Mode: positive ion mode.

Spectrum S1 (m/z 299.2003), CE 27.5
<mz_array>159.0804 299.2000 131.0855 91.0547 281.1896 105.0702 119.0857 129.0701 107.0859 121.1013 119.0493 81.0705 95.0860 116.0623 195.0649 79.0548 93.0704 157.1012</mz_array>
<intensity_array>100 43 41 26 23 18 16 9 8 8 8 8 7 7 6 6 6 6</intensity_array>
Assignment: Ion formula C20H27O2+; adduct and structure open.

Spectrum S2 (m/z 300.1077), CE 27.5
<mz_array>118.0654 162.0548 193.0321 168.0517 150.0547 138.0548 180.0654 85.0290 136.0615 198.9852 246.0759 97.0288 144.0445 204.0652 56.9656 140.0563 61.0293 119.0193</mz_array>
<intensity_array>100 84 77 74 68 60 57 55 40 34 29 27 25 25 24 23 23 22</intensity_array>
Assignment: Ion formula C13H18NO7+; adduct and structure open.
Candidates for C13H17NO7 [M+H]+, with the chance of each: O=C(O)c1cccc(NC2OC(CO)C(O)C(O)C2O)c1: 31%; N-(4-carboxyphenyl)hexopyranosylamine, O=C(O)c1ccc(NC2OC(CO)C(O)C(O)C2O)cc1: 13%; O=C(O)c1ccccc1NC1OC(CO)C(O)C(O)C1O: 7%; other: 49%

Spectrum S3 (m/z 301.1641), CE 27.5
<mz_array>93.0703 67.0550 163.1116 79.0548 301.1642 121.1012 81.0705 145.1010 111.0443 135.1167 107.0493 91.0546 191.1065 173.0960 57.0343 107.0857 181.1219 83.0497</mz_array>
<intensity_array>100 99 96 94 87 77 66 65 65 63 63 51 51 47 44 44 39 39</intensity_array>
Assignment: Ion formula C15H25O6+; adduct and structure open.

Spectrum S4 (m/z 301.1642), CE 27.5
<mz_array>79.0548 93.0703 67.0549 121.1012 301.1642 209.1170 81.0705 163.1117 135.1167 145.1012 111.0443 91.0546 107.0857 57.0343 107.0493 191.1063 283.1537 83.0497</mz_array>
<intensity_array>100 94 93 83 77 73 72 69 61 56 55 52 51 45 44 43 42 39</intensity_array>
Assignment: Ion formula C15H25O6+; adduct and structure open.

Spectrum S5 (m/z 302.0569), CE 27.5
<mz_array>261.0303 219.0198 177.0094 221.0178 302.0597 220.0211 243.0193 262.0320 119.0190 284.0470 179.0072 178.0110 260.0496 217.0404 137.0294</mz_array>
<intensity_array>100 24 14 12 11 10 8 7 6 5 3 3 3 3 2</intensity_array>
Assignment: Unknown.

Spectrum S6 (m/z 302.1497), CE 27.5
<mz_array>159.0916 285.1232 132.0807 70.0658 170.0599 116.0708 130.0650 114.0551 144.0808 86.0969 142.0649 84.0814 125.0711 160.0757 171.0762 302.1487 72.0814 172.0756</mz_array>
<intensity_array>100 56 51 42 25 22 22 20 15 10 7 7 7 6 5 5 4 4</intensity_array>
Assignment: Formula C16H19N3O3, ion [M+H]+. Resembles trp-pro (N1(C(=O)C(N)Cc2c[nH]c3ccccc23)CCCC1C(=O)O) but not peak for peak; possibly an isomer. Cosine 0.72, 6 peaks.

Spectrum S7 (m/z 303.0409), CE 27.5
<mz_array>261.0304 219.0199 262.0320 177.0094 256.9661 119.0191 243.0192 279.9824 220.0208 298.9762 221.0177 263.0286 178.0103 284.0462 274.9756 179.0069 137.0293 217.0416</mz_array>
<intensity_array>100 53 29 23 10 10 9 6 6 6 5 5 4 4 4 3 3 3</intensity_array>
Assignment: Unassigned.

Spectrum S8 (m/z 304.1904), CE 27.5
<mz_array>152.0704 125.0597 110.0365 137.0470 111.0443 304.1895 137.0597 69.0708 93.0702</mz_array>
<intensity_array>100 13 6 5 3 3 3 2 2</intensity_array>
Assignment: Ion formula C18H26NO3+; adduct and structure open.

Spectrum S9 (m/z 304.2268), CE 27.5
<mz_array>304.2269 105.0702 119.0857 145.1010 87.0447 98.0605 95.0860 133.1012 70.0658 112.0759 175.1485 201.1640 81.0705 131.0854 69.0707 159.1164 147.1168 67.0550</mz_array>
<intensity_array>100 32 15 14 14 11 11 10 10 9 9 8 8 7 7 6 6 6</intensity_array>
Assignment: Ion formula C19H30NO2+; adduct and structure open.

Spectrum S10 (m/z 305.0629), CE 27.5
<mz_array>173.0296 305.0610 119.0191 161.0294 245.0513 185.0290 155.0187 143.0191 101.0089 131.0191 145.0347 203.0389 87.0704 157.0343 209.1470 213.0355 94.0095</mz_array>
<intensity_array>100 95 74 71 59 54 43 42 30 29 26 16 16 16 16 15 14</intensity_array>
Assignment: No annotation.

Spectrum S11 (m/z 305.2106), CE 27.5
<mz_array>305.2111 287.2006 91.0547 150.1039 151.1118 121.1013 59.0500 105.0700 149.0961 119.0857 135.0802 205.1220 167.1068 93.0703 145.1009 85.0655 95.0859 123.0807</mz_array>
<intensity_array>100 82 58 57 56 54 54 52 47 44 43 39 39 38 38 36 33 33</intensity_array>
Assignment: Ion formula C19H29O3+; adduct and structure open.

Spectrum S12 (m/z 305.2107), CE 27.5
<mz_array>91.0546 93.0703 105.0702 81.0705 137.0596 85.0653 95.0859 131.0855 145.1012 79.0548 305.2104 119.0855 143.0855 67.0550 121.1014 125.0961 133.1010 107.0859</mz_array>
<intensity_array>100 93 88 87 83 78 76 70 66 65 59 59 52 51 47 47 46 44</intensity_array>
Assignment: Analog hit: FA 18:4;O | [M+H-H2O]+ | delta +30.0106 | +CH2O. (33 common, 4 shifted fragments) Ion formula C19H29O3+. Treat the relationship as a lead only.

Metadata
Organism listed for the study: Oenanthe javanica
Acquired on: Q Exactive
Project: Reference metabolome of Oenanthe javanica, several tissues, redundant spectra removed
